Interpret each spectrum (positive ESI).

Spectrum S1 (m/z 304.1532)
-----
• 182.1168 — 60 = C10H16NO2+ (*C1CC2CCC(C1C(=O)OC)N2C)
• 304.1535 — 100 = C17H22NO4+ (precursor)
-----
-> Level 2: Cocaine | C17H21NO4 | [M+H]+ | COC(=O)C1C(OC(=O)c2ccccc2)CC2CCC1N2C Regioisomers cannot be ruled out by MS2. It comes off at 254 s.

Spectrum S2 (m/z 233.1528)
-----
• 95.0851 — 2 = C7H11+
• 119.0852 — 4 = C9H11+
• 145.1008 — 2 = C11H13+ loss of C4H8O2
• 159.0800 — 2 = C11H11O+ loss of C4H10O
• 159.1163 — 2 = C12H15+ loss of C3H6O2
• 171.1164 — 6 = C13H15+ loss of C2H6O2
• 173.0957 — 3 = C12H13O+ loss of C3H8O
• 173.1320 — 22 = C13H17+ loss of C2H4O2
• 175.1112 — 3 = C12H15O+ loss of C3H6O
• 177.0903 — 3 = C11H13O2+ loss of C4H8
• 187.1113 — 2 = C13H15O+ loss of C2H6O
• 187.1476 — 4 = C14H19+ loss of CH2O2
• 191.1060 — 3 = C12H15O2+ loss of C3H6
• 197.1320 — 6 = C15H17+ loss of 2 H2O
• 215.0697 — 3
• 215.1057 — 3
• 215.1424 — 10 = C15H19O+ loss of H2O
• 233.1527 — 100 = C15H21O2+ (precursor)
-----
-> Ion formula C15H21O2+; adduct and structure open. (p = 1.00). It comes off at 352 s.

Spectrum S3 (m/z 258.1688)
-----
• 86.0595 — 12 = C4H8NO+
• 87.0436 — 5 = C4H7O2+
• 154.1220 — 7 = C9H16NO+
• 194.1532 — 15 = C12H20NO+ loss of CH2O2 + H2O
• 212.1637 — 100 = C12H22NO2+ loss of CH2O2
• 230.1741 — 4 = C12H24NO3+ loss of CO
• 240.1587 — 8 = C13H22NO3+ loss of H2O
• 258.1684 — 75 = C13H24NO4+ (precursor)
-----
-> Ion formula C13H24NO4+; adduct and structure open. Class: Carboxylic acids and derivatives. (p = 1.00). It comes off at 339 s.

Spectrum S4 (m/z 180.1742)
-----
• 81.0695 — 6 = C6H9+ loss of C6H13N
• 83.0856 — 1 = C6H11+ loss of C6H11N
• 98.0960 — 2 = C6H12N+ loss of C6H10
• 100.1116 — 7 = C6H14N+ loss of C6H8
• 120.0808 — 1
• 138.0908 — 1
• 152.0695 — 1
• 152.1062 — 1
• 162.0895 — 1
• 162.1273 — 1
• 180.1741 — 100 = C12H22N+ (precursor)
-----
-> Ion formula C12H22N+; adduct and structure open. (p = 0.96). It comes off at 220 s.

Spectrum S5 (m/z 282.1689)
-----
• 173.0954 — 17 = C12H13O+
• 173.1317 — 4
• 183.1161 — 39 = C14H15+ loss of CH9NO4
• 187.1113 — 3
• 201.1266 — 74 = C14H17O+ loss of CH7NO3
• 212.1169 — 4
• 219.1370 — 6 = C14H19O2+ loss of CH5NO2
• 229.1214 — 44 = C15H17O2+ loss of 2 H2O + NH3
• 247.1319 — 100 = C15H19O3+ loss of H2O + NH3
• 250.1795 — 4
• 265.1424 — 24 = C15H21O4+ loss of NH3
-----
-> Ion formula C15H24NO4+; adduct and structure open. (p = 1.00). It comes off at 308 s.

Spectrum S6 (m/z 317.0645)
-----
• 289.0336 — 1 = C14H9O7+ loss of C2H4
• 302.0414 — 15 = C15H10O7+•
• 303.0450 — 2
• 317.0645 — 100 = C16H13O7+ (precursor)
-----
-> Ion formula C16H13O7+; adduct and structure open. (p = 1.00). It comes off at 348 s.

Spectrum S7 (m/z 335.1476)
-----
• 123.0436 — 100 = C7H7O2+
• 137.0593 — 5 = C8H9O2+
• 153.0906 — 7 = C9H13O2+
• 163.0749 — 3
• 177.0904 — 16 = C11H13O2+
• 191.1060 — 3
• 195.1008 — 5 = C11H15O3+
• 207.1009 — 10 = C12H15O3+
• 229.1215 — 7 = C15H17O2+
• 245.1162 — 4 = C15H17O3+ loss of C3H6O3
• 257.1165 — 4
• 271.1318 — 4 = C17H19O3+ loss of CH2O2 + H2O
• 275.1266 — 10 = C16H19O4+ loss of C2H4O2
• 299.1271 — 5 = C18H19O4+ loss of 2 H2O
• 317.1371 — 4
• 335.1457 — 25 = C18H23O6+ (precursor)
-----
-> Likely formula C18H22O6 ([M+H]+, ion C18H23O6+). (p = 0.75). It comes off at 357 s.

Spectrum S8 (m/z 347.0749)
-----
• 287.1267 — 1
• 315.0853 — 1
• 329.1367 — 1
• 329.1732 — 2
• 332.0516 — 25 = C16H12O8+•
• 347.0751 — 100 = C17H15O8+ (precursor)
-----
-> Likely formula C17H14O8 ([M+H]+, ion C17H15O8+). Class: Flavonoids. (p = 0.98). It comes off at 342 s.
Chance of each structure for C17H14O8 [M+H]+: Axillarin, COc1c(O)cc2oc(-c3ccc(O)c(O)c3)c(OC)c(=O)c2c1O (0.14) | 3',4',5,7-Tetrahydroxy-3,8-dimethoxyflavone, COc1c(-c2ccc(O)c(O)c2)oc2c(OC)c(O)cc(O)c2c1=O (0.05) | none of these (0.81)

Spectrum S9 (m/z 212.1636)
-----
• 81.0695 — 4 = C6H9+
• 83.0851 — 6 = C6H11+
• 93.0694 — 4 = C7H9+
• 97.0644 — 3 = C6H9O+
• 100.0752 — 2 = C5H10NO+
• 107.0850 — 3 = C8H11+
• 111.0800 — 4 = C7H11O+
• 114.0908 — 3 = C6H12NO+ loss of C6H10O
• 121.1006 — 3 = C9H13+ loss of C3H9NO2
• 149.1320 — 32 = C11H17+ loss of CH5NO2
• 159.1162 — 5 = C12H15+ loss of 2 H2O + NH3
• 166.1585 — 37 = C11H20N+ loss of CH2O2
• 167.1425 — 16 = C11H19O+ loss of CH3NO
• 177.1270 — 3 = C12H17O+ loss of H2O + NH3
• 184.1691 — 17 = C11H22NO+ loss of CO
• 194.1533 — 6 = C12H20NO+ loss of H2O
• 195.1372 — 3 = C12H19O2+ loss of NH3
• 212.1637 — 100 = C12H22NO2+ (precursor)
-----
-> Ion formula C12H22NO2+; adduct and structure open. (p = 1.00). It comes off at 345 s.

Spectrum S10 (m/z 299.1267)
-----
• 123.0435 — 44 = C7H7O2+
• 137.0591 — 100 = C8H9O2+
• 151.0748 — 13 = C9H11O2+
• 171.0798 — 8 = C12H11O+
• 189.0903 — 38 = C12H13O2+
• 299.1265 — 24 = C18H19O4+ (precursor)
-----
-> Likely formula C18H18O4 ([M+H]+, ion C18H19O4+). (p = 0.72). It comes off at 355 s.

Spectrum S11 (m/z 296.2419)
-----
• 89.0592 — 64 = C4H9O2+
• 101.0951 — 7 = C6H13O+
• 107.0696 — 8 = C4H11O3+
• 111.0797 — 4 = C7H11O+
• 121.0633 — 7
• 133.0852 — 47 = C6H13O3+
• 145.1217 — 26 = C8H17O2+
• 151.0956 — 8 = C6H15O4+
• 177.1115 — 16
• 195.1221 — 44 = C8H19O5+
• 236.1327 — 6
• 250.1456 — 4
• 251.1844 — 100 = C12H27O5+ loss of C2H7N
• 260.0988 — 5
• 268.0334 — 7
• 278.1410 — 19
• 278.1737 — 12
• 278.2086 — 8
-----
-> Likely formula C14H30O5 ([M+NH4]+, ion C14H34NO5+). (p = 0.96). It comes off at 306 s.
Chance of each structure for C14H30O5 [M+NH4]+: 1-[2-[2-[2-(2-ethoxyethoxy)ethoxy]ethoxy]ethoxy]butane, CCCCOCCOCCOCCOCCOCC (0.36) | none of these (0.64)

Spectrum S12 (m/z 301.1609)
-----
• 163.0721 — 100 = C6H7N6+
• 165.0879 — 3
• 177.0876 — 12
• 195.0983 — 10 = C7H11N6O+
• 207.0978 — 6 = C8H11N6O+ loss of C3H10O3
• 225.1087 — 11 = C8H13N6O2+ loss of C3H8O2
• 239.1245 — 14 = C9H15N6O2+ loss of C2H6O2
• 263.0797 — 4
• 301.1629 — 19 = C11H21N6O4+ (precursor)
-----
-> Likely formula C11H20N6O4 ([M+H]+, ion C11H21N6O4+). (p = 0.93). It comes off at 261 s.
Chance of each structure: COCNc1nc(N(CO)COC)nc(N(CO)COC)n1 as [M+H-H2O]+ (0.18) | COCNc1nc(NC(C)=O)nc(N(COC)COC)n1 as [M+H]+ (0.07) | COCN(CO)c1nc(NCO)nc(N(COC)COC)n1 as [M+H-H2O]+ (0.06) | COCNc1nc(N(C)COC)nc(N(C=O)COC)n1 as [M+H]+ (0.04) | none of these (0.65)

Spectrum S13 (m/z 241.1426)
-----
• 121.1006 — 15 = C9H13+
• 123.0799 — 7 = C8H11O+
• 127.0750 — 10 = C7H11O2+
• 135.0796 — 7 = C9H11O+
• 135.1162 — 10 = C10H15+
• 139.0747 — 7 = C8H11O2+
• 163.1112 — 16 = C11H15O+ loss of C2H6O3
• 177.1269 — 29 = C12H17O+ loss of CH2O2 + H2O
• 181.0856 — 13 = C10H13O3+ loss of C3H8O
• 181.1217 — 84 = C11H17O2+ loss of C2H4O2
• 195.1375 — 11 = C12H19O2+ loss of CH2O2
• 199.0754 — 6
• 205.1217 — 95 = C13H17O2+ loss of 2 H2O
• 213.0543 — 7
• 213.0906 — 9
• 223.0739 — 7
• 223.1320 — 100 = C13H19O3+ loss of H2O
• 241.1406 — 19 = C13H21O4+ (precursor)
-----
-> Likely formula C13H20O4 ([M+H]+, ion C13H21O4+). (p = 0.79). It comes off at 326 s.

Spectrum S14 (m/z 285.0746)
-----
• 224.0462 — 1
• 225.0542 — 1 = C14H9O3+ loss of C2H4O2
• 239.0695 — 1 = C15H11O3+ loss of CH2O2
• 241.0491 — 1
• 242.0566 — 2
• 252.0408 — 24 = C15H8O4+•
• 253.0481 — 1 = C15H9O4+ loss of CH4O
• 255.0643 — 2 = C15H11O4+ loss of CH2O
• 267.0638 — 1
• 270.0513 — 13 = C15H10O5+•
• 285.0745 — 100 = C16H13O5+ (precursor)
-----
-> Likely formula C16H12O5 ([M+H]+, ion C16H13O5+). (p = 0.94). It comes off at 336 s.

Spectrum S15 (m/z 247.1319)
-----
• 83.0486 — 36 = C5H7O+
• 145.1005 — 6 = C11H13+
• 149.0228 — 14 = C8H5O3+ loss of C7H14
• 156.0927 — 8 = C12H12+•
• 159.0798 — 8 = C11H11O+ loss of C4H8O2
• 173.0955 — 47 = C12H13O+ loss of C3H6O2
• 173.1317 — 6 = C13H17+ loss of C2H2O3
• 183.1162 — 44 = C14H15+ loss of CH2O2 + H2O
• 187.0745 — 8 = C12H11O2+ loss of C3H8O
• 187.1109 — 14 = C13H15O+ loss of C2H4O2
• 201.0912 — 6 = C13H13O2+ loss of C2H6O
• 201.1266 — 68 = C14H17O+ loss of CH2O2
• 205.1215 — 7 = C13H17O2+ loss of C2H2O
• 211.1114 — 8 = C15H15O+ loss of 2 H2O
• 219.1004 — 6 = C13H15O3+ loss of C2H4
• 229.0867 — 11
• 229.1215 — 50 = C15H17O2+ loss of H2O
• 247.1313 — 100 = C15H19O3+ (precursor)
-----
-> Ion formula C15H19O3+; adduct and structure open. Class: Prenol lipids. (p = 1.00). It comes off at 310 s.

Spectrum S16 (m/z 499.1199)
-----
• 149.0227 — 3 = C8H5O3+
• 193.0489 — 32 = C10H9O4+
• 237.0749 — 67 = C12H13O5+
• 267.0852 — 37 = C13H15O6+
• 289.0674 — 2
• 499.1184 — 100 = C23H24NaO11+ (precursor)
-----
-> Likely formula C23H24O11 ([M+Na]+, ion C23H24NaO11+). (p = 0.99). It comes off at 335 s.
Chance of each structure for C23H24O11 [M+Na]+: O=C(OCCO)c1ccc(C(=O)OCCOC(=O)c2ccc(C(=O)OCC(O)CO)cc2)cc1 (in silico) (0.07) | O=C(OCCO)c1ccccc1C(=O)OCCOC(=O)c1ccccc1C(=O)OCC(O)CO (in silico) (0.07) | none of these (0.86)

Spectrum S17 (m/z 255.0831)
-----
• 195.0621 — 100 = C8H12NaO4+ loss of C2H4O2
• 237.1098 — 4
• 255.0833 — 38 = C10H16NaO6+ (precursor)
-----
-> Likely formula C10H16O6 ([M+Na]+, ion C10H16NaO6+). (p = 0.98). It comes off at 213 s.
Chance of each structure for C10H16O6 [M+Na]+: 4-acetyloxyoctanedioic acid, CC(=O)OC(CCCC(=O)O)CCC(=O)O (0.09) | 3-(2-acetyloxypropan-2-yl)pentanedioic acid, CC(=O)OC(C)(C)C(CC(=O)O)CC(=O)O (0.04) | none of these (0.87)

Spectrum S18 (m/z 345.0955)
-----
• 284.0669 — 1
• 311.0540 — 2 = C17H11O6+ loss of CH6O
• 312.0616 — 8 = C17H12O6+•
• 313.0661 — 2
• 315.0489 — 8 = C16H11O7+ loss of C2H6
• 316.0523 — 1
• 329.0645 — 5 = C17H13O7+ loss of CH4
• 330.0721 — 15 = C17H14O7+•
• 331.0757 — 2
• 345.0956 — 100 = C18H17O7+ (precursor)
-----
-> santin, COc1ccc(-c2oc3cc(O)c(OC)c(O)c3c(=O)c2OC)cc1 or a close isomer (C18H16O7, [M+H]+). (p = 0.97). It comes off at 336 s.
Chance of each structure for C18H16O7 [M+H]+: santin, COc1ccc(-c2oc3cc(O)c(OC)c(O)c3c(=O)c2OC)cc1 (0.43) | none of these (0.57)

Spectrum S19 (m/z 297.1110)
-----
• 107.0488 — 3
• 121.0280 — 6 = C7H5O2+
• 121.0645 — 3
• 159.0801 — 21 = C11H11O+
• 175.0749 — 17 = C11H11O2+
• 203.0698 — 61 = C12H11O3+ loss of C6H6O
• 251.1061 — 100 = C17H15O2+ loss of CH2O2
• 253.1216 — 9 = C17H17O2+ loss of CO2
• 269.1166 — 26 = C17H17O3+ loss of CO
• 297.1092 — 33 = C18H17O4+ (precursor)
-----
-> Ion formula C18H17O4+; adduct and structure open. (p = 1.00). It comes off at 341 s.

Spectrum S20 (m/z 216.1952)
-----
• 87.0435 — 21 = C4H7O2+
• 130.1586 — 4 = C8H20N+ loss of C4H6O2
• 134.0726 — 1
• 156.1741 — 15 = C10H22N+ loss of C2H4O2
• 216.1949 — 100 = C12H26NO2+ (precursor)
-----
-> Ion formula C12H26NO2+; adduct and structure open. (p = 1.00). It comes off at 218 s.

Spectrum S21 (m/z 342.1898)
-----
• 149.1319 — 8 = C11H17+
• 173.0954 — 10 = C12H13O+
• 183.1161 — 30 = C14H15+
• 191.1421 — 8 = C13H19O+
• 201.1268 — 59 = C14H17O+
• 219.1374 — 31 = C14H19O2+
• 229.1216 — 27 = C15H17O2+
• 247.1322 — 100 = C15H19O3+ loss of C2H9NO3
• 261.1476 — 19 = C16H21O3+ loss of CH7NO3
• 265.1426 — 31 = C15H21O4+ loss of C2H7NO2
• 307.1513 — 4
-----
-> Likely formula C17H24O6 ([M+NH4]+, ion C17H28NO6+). (p = 0.99). It comes off at 353 s.

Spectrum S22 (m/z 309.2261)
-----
• 57.0332 — 6 = C3H5O+
• 59.0487 — 100 = C3H7O+
• 99.0798 — 4 = C6H11O+
• 115.0749 — 3
• 117.0905 — 71 = C6H13O2+
• 175.1324 — 9 = C9H19O3+
• 221.1156 — 3
• 245.1180 — 3
• 247.1354 — 4
• 249.1150 — 8
• 263.1326 — 5
• 277.1059 — 5
• 291.1294 — 7
• 291.1651 — 10
-----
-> Likely formula C15H32O6 ([M+H]+, ion C15H33O6+). Class: Organooxygen compounds. (p = 0.98). It comes off at 299 s.
Chance of each structure for C15H32O6 [M+H]+: PPG (5), CC(O)COC(C)COC(C)COC(C)COC(C)CO (0.30) | CC(O)COCC(C)OC(C)COCC(C)OC(C)CO (0.04) | CC(O)COC(C)COCC(C)OCC(C)OCC(C)O (0.04) | none of these (0.62)

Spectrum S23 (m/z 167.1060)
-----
• 93.0692 — 5 = C7H9+ loss of C3H6O2
• 95.0852 — 1
• 97.0641 — 2 = C6H9O+ loss of C4H6O
• 105.0689 — 2 = C8H9+ loss of C2H6O2
• 107.0487 — 4 = C7H7O+ loss of C3H8O
• 107.0849 — 34 = C8H11+ loss of C2H4O2
• 109.0642 — 10 = C7H9O+ loss of C3H6O
• 121.0642 — 8 = C8H9O+ loss of C2H6O
• 121.1006 — 16 = C9H13+ loss of CH2O2
• 123.0798 — 2 = C8H11O+ loss of C2H4O
• 125.0592 — 5 = C7H9O2+ loss of C3H6
• 125.0955 — 5 = C8H13O+ loss of C2H2O
• 131.0851 — 3 = C10H11+ loss of 2 H2O
• 139.0748 — 8 = C8H11O2+ loss of C2H4
• 139.1115 — 3 = C9H15O+ loss of CO
• 149.0595 — 5
• 149.0955 — 35 = C10H13O+ loss of H2O
• 167.1058 — 100 = C10H15O2+ (precursor)
-----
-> Ion formula C10H15O2+; adduct and structure open. (p = 1.00). It comes off at 241 s.

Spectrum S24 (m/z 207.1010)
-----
• 119.0850 — 1 = C9H11+ loss of C3H4O3
• 123.0436 — 6 = C7H7O2+ loss of C5H8O
• 133.1007 — 1 = C10H13+ loss of C2H2O3
• 145.0645 — 3 = C10H9O+ loss of C2H6O2
• 147.0799 — 2 = C10H11O+ loss of C2H4O2
• 147.1164 — 3
• 149.0592 — 3 = C9H9O2+ loss of C3H6O
• 149.0956 — 2 = C10H13O+ loss of C2H2O2
• 151.0750 — 1 = C9H11O2+ loss of C3H4O
• 161.0955 — 3 = C11H13O+ loss of CH2O2
• 161.1320 — 2
• 163.0748 — 16 = C10H11O2+ loss of C2H4O
• 165.0903 — 1 = C10H13O2+ loss of C2H2O
• 179.0695 — 1 = C10H11O3+ loss of C2H4
• 179.1060 — 2 = C11H15O2+ loss of CO
• 189.0904 — 18 = C12H13O2+ loss of H2O
• 189.1259 — 3
• 207.1007 — 100 = C12H15O3+ (precursor)
-----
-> Ion formula C12H15O3+; adduct and structure open. (p = 0.98). It comes off at 334 s.

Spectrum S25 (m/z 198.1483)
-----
• 69.0702 — 3 = C5H9+
• 93.0694 — 3 = C7H9+
• 95.0850 — 2 = C7H11+
• 97.0642 — 4 = C6H9O+
• 100.0751 — 3 = C5H10NO+ loss of C6H10O
• 107.0850 — 4 = C8H11+ loss of C3H9NO2
• 111.1163 — 3 = C8H15+ loss of C3H5NO2
• 114.0909 — 3 = C6H12NO+ loss of C5H8O
• 121.1006 — 2 = C9H13+ loss of C2H7NO2
• 135.1163 — 29 = C10H15+ loss of CH5NO2
• 145.1008 — 2 = C11H13+ loss of 2 H2O + NH3
• 152.1429 — 24 = C10H18N+ loss of CH2O2
• 153.1269 — 22 = C10H17O+ loss of CH3NO
• 163.1112 — 5 = C11H15O+ loss of H2O + NH3
• 170.1534 — 17 = C10H20NO+ loss of CO
• 180.1375 — 8 = C11H18NO+ loss of H2O
• 181.1217 — 4 = C11H17O2+ loss of NH3
• 198.1481 — 100 = C11H20NO2+ (precursor)
-----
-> Ion formula C11H20NO2+; adduct and structure open. (p = 1.00). It comes off at 302 s.

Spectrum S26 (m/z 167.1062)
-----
• 93.0693 — 4 = C7H9+ loss of C3H6O2
• 97.0640 — 1 = C6H9O+ loss of C4H6O
• 107.0486 — 2 = C7H7O+ loss of C3H8O
• 107.0850 — 32 = C8H11+ loss of C2H4O2
• 109.0642 — 13 = C7H9O+ loss of C3H6O
• 121.0644 — 4 = C8H9O+ loss of C2H6O
• 121.1007 — 14 = C9H13+ loss of CH2O2
• 123.0798 — 2 = C8H11O+ loss of C2H4O
• 123.1166 — 2 = C9H15+ loss of CO2
• 125.0592 — 5 = C7H9O2+ loss of C3H6
• 125.0956 — 14 = C8H13O+ loss of C2H2O
• 131.0851 — 2 = C10H11+ loss of 2 H2O
• 139.0747 — 5 = C8H11O2+ loss of C2H4
• 139.1113 — 3 = C9H15O+ loss of CO
• 149.0594 — 4
• 149.0956 — 22 = C10H13O+ loss of H2O
• 155.0333 — 4
• 167.1059 — 100 = C10H15O2+ (precursor)
-----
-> Ion formula C10H15O2+; adduct and structure open. (p = 1.00). It comes off at 263 s.

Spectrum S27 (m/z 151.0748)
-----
• 79.0538 — 1 = C6H7+ loss of C3H4O2
• 81.0694 — 2 = C6H9+ loss of C3H2O2
• 95.0851 — 5 = C7H11+ loss of C2O2
• 105.0694 — 5 = C8H9+ loss of CH2O2
• 107.0851 — 3 = C8H11+ loss of CO2
• 109.0643 — 6 = C7H9O+ loss of C2H2O
• 123.0800 — 5 = C8H11O+ loss of CO
• 133.0644 — 18 = C9H9O+ loss of H2O
• 151.0749 — 100 = C9H11O2+ (precursor)
-----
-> Ion formula C9H11O2+; adduct and structure open. (p = 1.00). It comes off at 307 s.

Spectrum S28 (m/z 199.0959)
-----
• 93.0693 — 3
• 97.0642 — 4 = C6H9O+
• 111.0799 — 25 = C7H11O+ loss of C3H4O3
• 121.0645 — 4 = C8H9O+ loss of C2H6O3
• 125.0592 — 3
• 125.0956 — 4 = C8H13O+ loss of C2H2O3
• 135.0800 — 7 = C9H11O+ loss of CH2O2 + H2O
• 135.1165 — 3
• 139.0748 — 89 = C8H11O2+ loss of C2H4O2
• 153.0904 — 17 = C9H13O2+ loss of CH2O2
• 163.0748 — 6 = C10H11O2+ loss of 2 H2O
• 167.0697 — 11 = C9H11O3+ loss of CH4O
• 171.0801 — 5
• 181.0854 — 14 = C10H13O3+ loss of H2O
• 187.0536 — 3
• 193.0640 — 5
• 199.0965 — 100 = C10H15O4+ (precursor)
-----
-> Likely formula C10H14O4 ([M+H]+, ion C10H15O4+). (p = 0.95). It comes off at 232 s.

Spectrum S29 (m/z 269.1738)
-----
• 133.1007 — 21 = C10H13+
• 153.0903 — 22 = C9H13O2+
• 173.1319 — 94 = C13H17+ loss of C2H8O4
• 177.0904 — 43
• 191.1061 — 37 = C12H15O2+ loss of C3H10O2
• 193.1216 — 34 = C12H17O2+ loss of C3H8O2
• 197.1314 — 23 = C15H17+ loss of H8O4
• 205.1209 — 22 = C13H17O2+ loss of C2H8O2
• 209.1166 — 35 = C12H17O3+ loss of C3H8O
• 215.1426 — 32 = C15H19O+ loss of 3 H2O
• 233.1165 — 35
• 233.1529 — 100 = C15H21O2+ loss of 2 H2O
• 237.1098 — 22
• 241.0845 — 35
• 251.0709 — 21
• 251.1261 — 43
• 251.1631 — 25 = C15H23O3+ loss of H2O
• 269.1724 — 21 = C15H25O4+ (precursor)
-----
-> Likely formula C15H24O4 ([M+H]+, ion C15H25O4+). (p = 0.95). It comes off at 352 s.

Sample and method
Source given for the study: environmental samples
MS platform: LTQ Orbitrap Elite
Material: sea spray aerosol on filter
Study: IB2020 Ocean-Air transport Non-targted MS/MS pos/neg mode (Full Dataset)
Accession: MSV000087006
